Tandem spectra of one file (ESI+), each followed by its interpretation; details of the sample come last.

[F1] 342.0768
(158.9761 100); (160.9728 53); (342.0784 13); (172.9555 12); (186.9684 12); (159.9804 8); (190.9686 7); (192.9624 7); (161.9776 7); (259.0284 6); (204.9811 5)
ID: Neutral formula C15H17Cl2N3O2 ([M+H]+); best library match Propiconazole, SMILES CCCC1COC(Cn2cncn2)(c2ccc(Cl)cc2Cl)O1. Compound class: Benzenoids / Benzene and substituted derivatives. Eluted at 7.5 min.
Peak assignments: 158.9761 = C7H5Cl2+ (C8H13N3O2 lost); 172.9555 = C7H3Cl2O+ (C8H15N3O lost); 204.9811 = C8H7Cl2O2+ (C7H11N3 lost); 259.0284 = C12H13Cl2O2+ (C3H5N3 lost); 342.0784 = precursor

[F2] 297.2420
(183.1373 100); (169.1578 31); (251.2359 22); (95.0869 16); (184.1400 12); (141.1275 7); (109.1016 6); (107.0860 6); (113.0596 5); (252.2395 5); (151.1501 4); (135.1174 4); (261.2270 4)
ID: Ion formula C18H33O3+; adduct and structure open. Eluted at 8.7 min.
Peak assignments: 95.0869 = C7H11+; 107.0860 = C8H11+ (C10H22O3 lost); 109.1016 = C8H13+ (C10H20O3 lost); 113.0596 = C6H9O2+ (C12H24O lost); 141.1275 = C9H17O+ (C9H16O2 lost); 169.1578 = C11H21O+ (C7H12O2 lost); 183.1373 = C11H19O2+ (C7H14O lost); 251.2359 = C17H31O+ (CH2O2 lost)

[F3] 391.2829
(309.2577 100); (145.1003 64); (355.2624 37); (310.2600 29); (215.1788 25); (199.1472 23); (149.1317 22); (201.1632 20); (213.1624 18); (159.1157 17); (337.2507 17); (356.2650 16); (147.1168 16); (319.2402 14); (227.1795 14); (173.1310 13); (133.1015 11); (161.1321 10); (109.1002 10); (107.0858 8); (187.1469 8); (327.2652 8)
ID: Neutral formula C24H38O4 ([M+H]+); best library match 12-Ketolithocholic acid, SMILES CC(CCC(=O)O)C1CCC2C3CCC4CC(O)CCC4(C)C3CC(=O)C12C. Class: Lipids and lipid-like molecules / Steroids and steroid derivatives. Eluted at 7.1 min.
Peak assignments: 107.0858 = C8H11+; 109.1002 = C8H13+; 133.1015 = C10H13+; 145.1003 = C11H13+; 147.1168 = C11H15+; 149.1317 = C11H17+; 159.1157 = C12H15+; 161.1321 = C12H17+; 173.1310 = C13H17+; 187.1469 = C14H19+; 199.1472 = C15H19+ (C9H20O4 lost); 201.1632 = C15H21+ (C9H18O4 lost); 213.1624 = C16H21+ (C8H18O4 lost); 215.1788 = C16H23+ (C8H16O4 lost); 227.1795 = C17H23+ (C7H16O4 lost); 309.2577 = C23H33+ (CH6O4 lost); 319.2402 = C24H31+ (H8O4 lost); 327.2652 = C23H35O+ (CH2O2 + H2O lost); 337.2507 = C24H33O+ (3 H2O lost); 355.2624 = C24H35O2+ (2 H2O lost)

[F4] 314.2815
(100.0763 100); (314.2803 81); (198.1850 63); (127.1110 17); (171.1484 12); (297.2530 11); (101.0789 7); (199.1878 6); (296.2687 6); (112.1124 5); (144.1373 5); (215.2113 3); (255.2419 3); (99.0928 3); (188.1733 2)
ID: Ion C17H36N3O2+, likely [M+H]+ of C17H35N3O2; structure open. Eluted at 4.9 min.
Structure candidates for C17H35N3O2 [M+H]+, most likely first: 0.21 CCCCCCCC(=O)NCCCCNCCCNC(C)=O (in silico); 0.79 none of these
Peak assignments: 100.0763 = C5H10NO+; 112.1124 = C7H14N+; 127.1110 = C8H15O+ (C9H21N3O lost); 144.1373 = C8H18NO+ (C9H18N2O lost); 171.1484 = C9H19N2O+ (C8H17NO lost); 198.1850 = C12H24NO+ (C5H12N2O lost); 296.2687 = C17H34N3O+ (H2O lost); 297.2530 = C17H33N2O2+ (NH3 lost); 314.2803 = precursor

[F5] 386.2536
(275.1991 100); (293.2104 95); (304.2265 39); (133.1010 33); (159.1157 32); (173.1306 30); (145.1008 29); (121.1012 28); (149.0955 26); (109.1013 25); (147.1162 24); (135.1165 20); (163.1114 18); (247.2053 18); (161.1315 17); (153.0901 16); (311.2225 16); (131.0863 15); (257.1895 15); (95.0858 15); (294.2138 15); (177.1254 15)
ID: Ion C20H36NO6+, likely [M+H]+ of C20H35NO6; structure open. Class: Carboxylic acids and derivatives. Eluted at 6.2 min.
Peak assignments: 95.0858 = C7H11+; 109.1013 = C8H13+; 121.1012 = C9H13+; 131.0863 = C10H11+; 133.1010 = C10H13+; 135.1165 = C10H15+; 145.1008 = C11H13+; 147.1162 = C11H15+; 149.0955 = C10H13O+; 153.0901 = C9H13O2+; 159.1157 = C12H15+; 161.1315 = C12H17+; 163.1114 = C11H15O+; 173.1306 = C13H17+; 177.1254 = C12H17O+; 247.2053 = C17H27O+ (C3H9NO5 lost); 257.1895 = C18H25O+ (C2H11NO5 lost); 275.1991 = C18H27O2+ (C2H9NO4 lost); 293.2104 = C18H29O3+ (C2H7NO3 lost); 304.2265 = C19H30NO2+ (CH6O4 lost); 311.2225 = C18H31O4+ (C2H5NO2 lost)

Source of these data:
Source given for the study: Homo sapiens
Acquired on: maXis
Project: Mattress Dust
Tags: asthma
